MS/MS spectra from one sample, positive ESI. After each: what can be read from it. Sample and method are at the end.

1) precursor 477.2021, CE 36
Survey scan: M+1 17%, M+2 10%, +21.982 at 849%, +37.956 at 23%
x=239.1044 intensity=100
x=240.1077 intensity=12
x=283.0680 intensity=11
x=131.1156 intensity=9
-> Composition C16H37N4O8S2+; not identified further. Class: Diazinanes. (p = 0.95). Observed at 1.3 min.

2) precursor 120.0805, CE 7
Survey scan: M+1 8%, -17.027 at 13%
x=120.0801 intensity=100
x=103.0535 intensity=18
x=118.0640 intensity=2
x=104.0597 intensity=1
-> Composition C8H10N+; not identified further. May be an in-source fragment. (p = 1.00). Observed at 1.4 min.
Peak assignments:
- 120.0801 = C8H10N+ (precursor)
- 103.0535 = C8H7+ (NH3 lost)

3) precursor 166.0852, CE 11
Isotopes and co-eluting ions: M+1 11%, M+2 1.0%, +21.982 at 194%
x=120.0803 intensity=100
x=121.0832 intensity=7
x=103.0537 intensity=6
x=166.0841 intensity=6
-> Composition C9H12NO2+; not identified further. Class: Carboxylic acids and derivatives. (p = 1.00). Observed at 1.4 min.
Peak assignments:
- 166.0841 = C9H12NO2+ (precursor)
- 120.0803 = C8H10N+ (CH2O2 lost)
- 103.0537 = C8H7+ (CH5NO2 lost)

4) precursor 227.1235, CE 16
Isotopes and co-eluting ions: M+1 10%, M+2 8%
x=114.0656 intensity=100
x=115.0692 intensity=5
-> Composition C8H15N6O2+; not identified further. (p = 0.97). Observed at 1.5 min.
Peak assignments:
- 114.0656 = C4H8N3O+

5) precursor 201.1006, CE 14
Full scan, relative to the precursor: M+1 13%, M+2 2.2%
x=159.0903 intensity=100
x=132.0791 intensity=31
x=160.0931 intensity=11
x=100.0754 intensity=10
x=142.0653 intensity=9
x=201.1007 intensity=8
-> Composition C12H13N2O+; not identified further. May be an in-source fragment. (p = 0.96). Observed at 1.5 min.
Peak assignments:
- 201.1007 = C12H13N2O+ (precursor)
- 159.0903 = C10H11N2+ (C2H2O lost)
- 132.0791 = C9H10N+ (C3H3NO lost)

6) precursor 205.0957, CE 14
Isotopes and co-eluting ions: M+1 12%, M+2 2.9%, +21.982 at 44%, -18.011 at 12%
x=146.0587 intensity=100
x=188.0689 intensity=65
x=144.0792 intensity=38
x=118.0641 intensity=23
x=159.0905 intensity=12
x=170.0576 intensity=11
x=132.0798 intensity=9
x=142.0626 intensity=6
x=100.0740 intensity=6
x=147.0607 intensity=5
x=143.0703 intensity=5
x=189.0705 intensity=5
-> Level 2: Tryptophan | C11H12N2O2 | [M+H]+ | OC(=O)C(N)Cc1c[nH]c2ccccc12. (Organoheterocyclic compounds > Indoles and derivatives). Observed at 1.5 min.
Peak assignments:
- 188.0689 = C11H10NO2+ (NH3 lost)
- 159.0905 = C10H11N2+ tryptophan immonium
- 146.0587 = C9H8NO+ (C2H5NO lost)
- 144.0792 = C10H10N+ (CH3NO2 lost)
- 132.0798 = C9H10N+ (C2H3NO2 lost)
- 118.0641 = C8H8N+ (C3H5NO2 lost)

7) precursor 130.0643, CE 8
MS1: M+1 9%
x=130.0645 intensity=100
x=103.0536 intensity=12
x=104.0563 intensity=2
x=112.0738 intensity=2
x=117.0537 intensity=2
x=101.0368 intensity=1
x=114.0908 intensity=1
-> Composition C9H8N+; not identified further. (p = 0.99). Observed at 1.6 min.
Peak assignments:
- 130.0645 = C9H8N+ (precursor)
- 103.0536 = C8H7+ (HCN lost)

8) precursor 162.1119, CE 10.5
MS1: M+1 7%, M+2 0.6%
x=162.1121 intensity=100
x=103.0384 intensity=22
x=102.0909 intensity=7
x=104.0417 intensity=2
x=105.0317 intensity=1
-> Composition C7H16NO3+; not identified further. Class: Organonitrogen compounds. (p = 1.00). Observed at 1.6 min.
Peak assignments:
- 162.1121 = C7H16NO3+ (precursor)
- 103.0384 = C4H7O3+ (C3H9N lost)
- 102.0909 = C5H12NO+ (C2H4O2 lost)

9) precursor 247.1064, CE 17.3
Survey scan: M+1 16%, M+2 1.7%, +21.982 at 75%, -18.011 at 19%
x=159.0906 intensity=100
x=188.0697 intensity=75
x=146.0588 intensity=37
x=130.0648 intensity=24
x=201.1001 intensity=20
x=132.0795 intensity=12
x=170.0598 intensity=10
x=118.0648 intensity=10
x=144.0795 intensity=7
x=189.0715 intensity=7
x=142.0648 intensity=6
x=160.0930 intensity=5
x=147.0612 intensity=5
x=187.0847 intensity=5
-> N-Acetyltryptophan, C13H14N2O3, [M+H]+, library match (level 2). SMILES CC(=O)NC(Cc1c[nH]c2ccccc12)C(=O)O Regioisomers cannot be ruled out by MS2. Belongs to Carboxylic acids and derivatives. Observed at 1.6 min.
Peak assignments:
- 201.1001 = C12H13N2O+ (CH2O2 lost)
- 188.0697 = C11H10NO2+ (C2H5NO lost)
- 187.0847 = C11H11N2O+ (C2H4O2 lost)
- 170.0598 = C11H8NO+ (C2H7NO2 lost)
- 159.0906 = C10H11N2+ tryptophan immonium
- 146.0588 = C9H8NO+
- 144.0795 = C10H10N+
- 142.0648 = C10H8N+
- 132.0795 = C9H10N+
- 130.0648 = C9H8N+ indolylmethyl (quinolinium)
- 118.0648 = C8H8N+

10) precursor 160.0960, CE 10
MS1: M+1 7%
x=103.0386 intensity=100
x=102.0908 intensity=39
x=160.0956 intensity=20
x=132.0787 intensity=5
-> Composition C7H14NO3+; not identified further. (p = 0.94). Observed at 1.6 min.
Peak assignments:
- 160.0956 = C7H14NO3+ (precursor)
- 103.0386 = C4H7O3+ (C3H7N lost)
- 102.0908 = C5H12NO+ (C2H2O2 lost)

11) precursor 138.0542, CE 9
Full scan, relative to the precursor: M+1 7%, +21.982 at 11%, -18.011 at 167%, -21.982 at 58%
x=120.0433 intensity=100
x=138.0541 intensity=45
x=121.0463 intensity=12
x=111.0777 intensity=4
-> Composition C7H8NO2+; not identified further. (p = 1.00). Observed at 1.7 min.
Peak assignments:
- 138.0541 = C7H8NO2+ (precursor)
- 120.0433 = C7H6NO+ (H2O lost)

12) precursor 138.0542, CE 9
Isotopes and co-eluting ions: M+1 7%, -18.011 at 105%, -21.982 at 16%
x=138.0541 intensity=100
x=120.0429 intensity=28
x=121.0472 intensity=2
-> Composition C7H8NO2+; not identified further. (p = 1.00). Observed at 2.0 min.
Peak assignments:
- 138.0541 = C7H8NO2+ (precursor)
- 120.0429 = C7H6NO+ (H2O lost)

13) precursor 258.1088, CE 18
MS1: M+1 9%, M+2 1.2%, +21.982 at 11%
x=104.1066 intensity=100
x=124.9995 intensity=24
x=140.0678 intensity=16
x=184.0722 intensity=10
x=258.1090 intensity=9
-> Composition C8H21NO6P+; not identified further. Class: Glycerophospholipids. (p = 1.00). Observed at 2.1 min.
Peak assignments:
- 258.1090 = C8H21NO6P+ (precursor)
- 184.0722 = C5H15NO4P+ (C3H6O2 lost)
- 124.9995 = C2H6O4P+
- 104.1066 = C5H14NO+

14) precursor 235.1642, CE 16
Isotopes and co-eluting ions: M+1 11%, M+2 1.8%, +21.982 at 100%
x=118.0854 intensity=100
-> Composition C10H23N2O4+; not identified further. Class: Carboxylic acids and derivatives. (p = 0.96). Observed at 2.1 min.
Peak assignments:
- 118.0854 = C5H12NO2+

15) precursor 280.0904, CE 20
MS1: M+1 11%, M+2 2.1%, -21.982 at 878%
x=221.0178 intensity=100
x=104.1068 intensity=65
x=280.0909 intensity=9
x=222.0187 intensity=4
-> C8H20NO6P, seen as [M+Na]+; assigned to Glycero-3-phosphocholine, C[N+](C)(C)CCOP(=O)([O-])OCC(O)CO. Class: Glycerophospholipids. (p = 0.95). Observed at 2.1 min.
Peak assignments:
- 280.0909 = C8H20NNaO6P+ (precursor)
- 221.0178 = C5H11NaO6P+ (C3H9N lost)
- 104.1068 = C5H14NO+ choline
Structure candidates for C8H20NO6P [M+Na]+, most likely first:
- Glycero-3-phosphocholine, C[N+](C)(C)CCOP(=O)([O-])OCC(O)CO (95%)
- not listed (5%)

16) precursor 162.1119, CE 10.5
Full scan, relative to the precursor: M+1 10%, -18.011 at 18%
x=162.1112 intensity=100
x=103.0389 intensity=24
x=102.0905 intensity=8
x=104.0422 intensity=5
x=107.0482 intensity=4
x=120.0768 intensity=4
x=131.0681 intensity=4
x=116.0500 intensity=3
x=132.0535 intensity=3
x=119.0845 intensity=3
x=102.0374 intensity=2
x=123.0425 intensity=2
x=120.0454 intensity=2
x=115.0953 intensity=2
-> Composition C7H16NO3+; not identified further. (p = 0.93). Observed at 2.2 min.
Peak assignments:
- 162.1112 = C7H16NO3+ (precursor)
- 103.0389 = C4H7O3+ (C3H9N lost)
- 102.0905 = C5H12NO+ (C2H4O2 lost)

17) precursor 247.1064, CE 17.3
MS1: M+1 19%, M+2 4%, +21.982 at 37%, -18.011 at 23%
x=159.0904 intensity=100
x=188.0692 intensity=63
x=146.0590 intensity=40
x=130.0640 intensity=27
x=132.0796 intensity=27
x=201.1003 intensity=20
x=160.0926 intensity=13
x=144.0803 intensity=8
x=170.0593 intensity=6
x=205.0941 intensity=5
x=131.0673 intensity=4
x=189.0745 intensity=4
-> [M+H]+, C13H14N2O3, c1ccc2c(CC(NC(C)=O)C(=O)O)c[nH]c2c1, N-Acetyltryptophan [level 2]. (Organic acids and derivatives / Carboxylic acids and derivatives). Observed at 2.3 min.
Peak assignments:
- 201.1003 = C12H13N2O+ (CH2O2 lost)
- 188.0692 = C11H10NO2+ (C2H5NO lost)
- 170.0593 = C11H8NO+ (C2H7NO2 lost)
- 159.0904 = C10H11N2+ tryptophan immonium
- 146.0590 = C9H8NO+
- 144.0803 = C10H10N+
- 132.0796 = C9H10N+
- 130.0640 = C9H8N+ indolylmethyl (quinolinium)

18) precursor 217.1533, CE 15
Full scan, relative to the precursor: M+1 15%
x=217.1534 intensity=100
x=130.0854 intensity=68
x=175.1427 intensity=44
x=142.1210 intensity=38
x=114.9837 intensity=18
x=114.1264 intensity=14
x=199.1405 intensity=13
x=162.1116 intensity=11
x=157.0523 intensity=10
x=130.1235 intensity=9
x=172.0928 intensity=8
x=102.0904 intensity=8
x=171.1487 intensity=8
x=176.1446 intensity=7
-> Composition C10H21N2O3+; not identified further. Class: Carboxylic acids and derivatives. (p = 0.94). Observed at 2.4 min.
Peak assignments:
- 217.1534 = C10H21N2O3+ (precursor)
- 175.1427 = C8H19N2O2+ (C2H2O lost)
- 171.1487 = C9H19N2O+ (CH2O2 lost)
- 162.1116 = C7H16NO3+ (C3H5N lost)
- 142.1210 = C8H16NO+ (C2H5NO2 lost)
- 130.0854 = C6H12NO2+ (C4H9NO lost)
- 114.1264 = C7H16N+
- 102.0904 = C5H12NO+
Structure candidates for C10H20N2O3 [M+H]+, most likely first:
- N2-acetyl,N6,N6-dimethyllysine, CC(=O)NC(CCCCN(C)C)C(=O)O (21%)
- CNCCCCCC(NC(C)=O)C(=O)O (in silico) (3%)
- not listed (76%)

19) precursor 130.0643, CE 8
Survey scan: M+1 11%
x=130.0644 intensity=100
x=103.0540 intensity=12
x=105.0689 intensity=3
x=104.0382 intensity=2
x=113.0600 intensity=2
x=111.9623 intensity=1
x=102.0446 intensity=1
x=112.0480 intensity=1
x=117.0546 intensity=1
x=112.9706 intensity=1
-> Composition C9H8N+; not identified further. (p = 0.99). Observed at 2.5 min.
Peak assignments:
- 130.0644 = C9H8N+ (precursor)
- 103.0540 = C8H7+ (HCN lost)

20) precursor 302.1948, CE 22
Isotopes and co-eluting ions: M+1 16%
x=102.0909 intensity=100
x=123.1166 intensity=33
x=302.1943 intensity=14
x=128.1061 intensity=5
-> C15H28NO5+; most likely C15H27NO5 as [M+H]+. No structure assigned. (p = 0.99). Observed at 3.0 min.
Peak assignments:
- 302.1943 = C15H28NO5+ (precursor)
- 128.1061 = C7H14NO+
- 123.1166 = C9H15+
- 102.0909 = C5H12NO+
Structure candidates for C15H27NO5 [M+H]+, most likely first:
- CC1(C)CC(OC(=O)CCC(=O)O)CC(C)(C)N1CCO (59%)
- CC1(C)CC(O)CC(C)(C)N1CCOC(=O)CCC(=O)O (5%)
- CCON1C(C)(C)CC(OC(=O)CCC(=O)O)CC1(C)C (4%)
- CC(O)N1C(C)(C)CC(OC(=O)CCC(=O)O)CC1(C)C (3%)
- not listed (29%)

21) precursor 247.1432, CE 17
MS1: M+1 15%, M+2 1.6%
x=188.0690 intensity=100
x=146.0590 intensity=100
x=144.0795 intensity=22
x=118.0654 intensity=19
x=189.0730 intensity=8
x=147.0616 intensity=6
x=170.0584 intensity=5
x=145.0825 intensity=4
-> Composition C14H19N2O2+; not identified further. Class: Carboxylic acids and derivatives. (p = 1.00). Observed at 3.0 min.
Peak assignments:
- 188.0690 = C11H10NO2+ (C3H9N lost)
- 170.0584 = C11H8NO+ (C3H11NO lost)
- 146.0590 = C9H8NO+
- 144.0795 = C10H10N+
- 118.0654 = C8H8N+

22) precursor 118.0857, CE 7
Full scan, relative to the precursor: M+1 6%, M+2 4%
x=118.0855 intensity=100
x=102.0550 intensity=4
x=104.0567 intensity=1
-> Composition C5H12NO2+; not identified further. May be an in-source fragment. (p = 0.97). Observed at 3.0 min.
Peak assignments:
- 118.0855 = C5H12NO2+ (precursor)
- 102.0550 = C4H8NO2+ (CH4 lost)

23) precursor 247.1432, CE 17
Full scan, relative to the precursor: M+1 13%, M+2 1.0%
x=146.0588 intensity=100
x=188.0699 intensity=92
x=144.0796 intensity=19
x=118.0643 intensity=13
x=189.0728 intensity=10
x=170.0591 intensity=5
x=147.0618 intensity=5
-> Composition C14H19N2O2+; not identified further. Class: Carboxylic acids and derivatives. (p = 1.00). Observed at 3.5 min.
Peak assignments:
- 188.0699 = C11H10NO2+ (C3H9N lost)
- 170.0591 = C11H8NO+ (C3H11NO lost)
- 146.0588 = C9H8NO+
- 144.0796 = C10H10N+
- 118.0643 = C8H8N+

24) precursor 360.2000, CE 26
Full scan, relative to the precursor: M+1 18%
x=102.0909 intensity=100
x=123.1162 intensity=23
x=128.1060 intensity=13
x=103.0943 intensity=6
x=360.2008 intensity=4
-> C17H30NO7+; most likely C17H29NO7 as [M+H]+. No structure assigned. (p = 0.90). Observed at 4.2 min.
Peak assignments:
- 360.2008 = C17H30NO7+ (precursor)
- 128.1060 = C7H14NO+
- 123.1162 = C9H15+
- 102.0909 = C5H12NO+
Structure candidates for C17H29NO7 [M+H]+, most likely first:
- CC1(C)CC(OC(=O)CC(CC(=O)O)C(=O)O)CC(C)(C)N1CCO (in silico) (13%)
- not listed (87%)

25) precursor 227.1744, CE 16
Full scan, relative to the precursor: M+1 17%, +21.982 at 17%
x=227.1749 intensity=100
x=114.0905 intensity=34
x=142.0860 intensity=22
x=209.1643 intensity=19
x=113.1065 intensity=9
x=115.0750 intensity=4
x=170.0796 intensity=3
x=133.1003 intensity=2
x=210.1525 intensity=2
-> Composition C12H23N2O2+; not identified further. (p = 0.99). Observed at 4.2 min.
Peak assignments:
- 227.1749 = C12H23N2O2+ (precursor)
- 209.1643 = C12H21N2O+ (H2O lost)
- 142.0860 = C7H12NO2+ (C5H11N lost)
- 133.1003 = C10H13+ (C2H10N2O2 lost)
- 115.0750 = C6H11O2+
- 114.0905 = C6H12NO+
- 113.1065 = C6H13N2+

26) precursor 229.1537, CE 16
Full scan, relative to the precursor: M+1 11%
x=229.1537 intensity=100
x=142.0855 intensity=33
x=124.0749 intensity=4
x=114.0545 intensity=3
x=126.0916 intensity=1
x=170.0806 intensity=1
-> Composition C11H21N2O3+; not identified further. (p = 0.99). Observed at 4.2 min.
Peak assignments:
- 229.1537 = C11H21N2O3+ (precursor)
- 170.0806 = C8H12NO3+ (C3H9N lost)
- 142.0855 = C7H12NO2+ (C4H9NO lost)
- 124.0749 = C7H10NO+
- 114.0545 = C5H8NO2+
Structure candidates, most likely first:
- Tmap, CC(C(=O)N1CCCC1C(=O)[O-])[N+](C)(C)C as [M]+ (55%)
- C[N+](C)(C)CCC(=O)N1CCCC1C(=O)O as [M]+ (in silico) (3%)
- not listed (42%)

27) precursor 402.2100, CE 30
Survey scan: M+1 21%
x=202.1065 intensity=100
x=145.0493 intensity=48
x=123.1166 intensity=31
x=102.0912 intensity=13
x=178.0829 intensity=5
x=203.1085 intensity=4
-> C19H32NO8+; most likely C19H31NO8 as [M+H]+. No structure assigned. Class: Carboxylic acids and derivatives. (p = 0.95). Observed at 4.2 min.
Peak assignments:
- 202.1065 = C9H16NO4+
- 145.0493 = C6H9O4+
- 123.1166 = C9H15+
- 102.0912 = C5H12NO+
Structure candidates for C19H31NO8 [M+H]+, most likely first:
- CC1(C)CC(OC(=O)CCC(=O)O)CC(C)(C)N1CCOC(=O)CCC(=O)O (in silico) (22%)
- not listed (78%)

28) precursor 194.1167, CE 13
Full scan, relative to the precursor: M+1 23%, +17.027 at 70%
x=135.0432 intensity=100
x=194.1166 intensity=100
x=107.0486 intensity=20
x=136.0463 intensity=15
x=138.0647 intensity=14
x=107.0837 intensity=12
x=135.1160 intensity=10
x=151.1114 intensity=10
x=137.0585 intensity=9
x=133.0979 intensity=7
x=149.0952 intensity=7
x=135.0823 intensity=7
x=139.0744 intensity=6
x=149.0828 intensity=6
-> Composition C11H16NO2+; not identified further. (p = 0.98). Observed at 4.4 min.
Peak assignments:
- 194.1166 = C11H16NO2+ (precursor)
- 151.1114 = C10H15O+ (HNCO lost)
- 149.0952 = C10H13O+ (CH3NO lost)
- 139.0744 = C8H11O2+ (C3H5N lost)
- 137.0585 = C8H9O2+ (C3H7N lost)
- 135.1160 = C10H15+ (CHNO2 lost)
- 135.0432 = C8H7O2+ (C3H9N lost)
- 107.0486 = C7H7O+ (C4H9NO lost)

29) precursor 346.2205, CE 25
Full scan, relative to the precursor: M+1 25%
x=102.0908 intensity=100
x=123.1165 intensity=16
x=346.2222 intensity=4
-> C17H32NO6+; most likely C17H31NO6 as [M+H]+. No structure assigned. (p = 0.98). Observed at 4.4 min.
Peak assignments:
- 346.2222 = C17H32NO6+ (precursor)
- 123.1165 = C9H15+
- 102.0908 = C5H12NO+
Structure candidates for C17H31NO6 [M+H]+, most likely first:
- CC1(C)CC(OC(=O)CCC(=O)OCCO)CC(C)(C)N1CCO (in silico) (16%)
- CC1(C)CC(OCCOC(=O)CCC(=O)O)CC(C)(C)N1CCO (in silico) (5%)
- not listed (79%)

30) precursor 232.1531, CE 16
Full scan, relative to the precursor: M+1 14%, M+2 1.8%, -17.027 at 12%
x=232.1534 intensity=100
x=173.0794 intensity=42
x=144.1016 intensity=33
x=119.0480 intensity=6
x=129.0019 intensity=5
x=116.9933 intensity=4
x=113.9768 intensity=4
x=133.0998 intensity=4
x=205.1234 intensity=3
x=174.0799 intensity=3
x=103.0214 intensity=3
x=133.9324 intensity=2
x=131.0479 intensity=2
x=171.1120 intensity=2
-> Composition C11H22NO4+; not identified further. (p = 0.99). Observed at 4.5 min.
Peak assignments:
- 232.1534 = C11H22NO4+ (precursor)
- 173.0794 = C8H13O4+ (C3H9N lost)
- 144.1016 = C7H14NO2+ (C4H8O2 lost)
- 133.0998 = C10H13+ (CH9NO4 lost)
- 119.0480 = C8H7O+

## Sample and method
Organism: Homo sapiens
Acquired on: Agilent 6550 QTOF
Sample: clinical group: unexplained infertility; method: RPLC positive mode; material: follicular fluid; fertility status: UI; sample source: Follicular fluid
Dataset: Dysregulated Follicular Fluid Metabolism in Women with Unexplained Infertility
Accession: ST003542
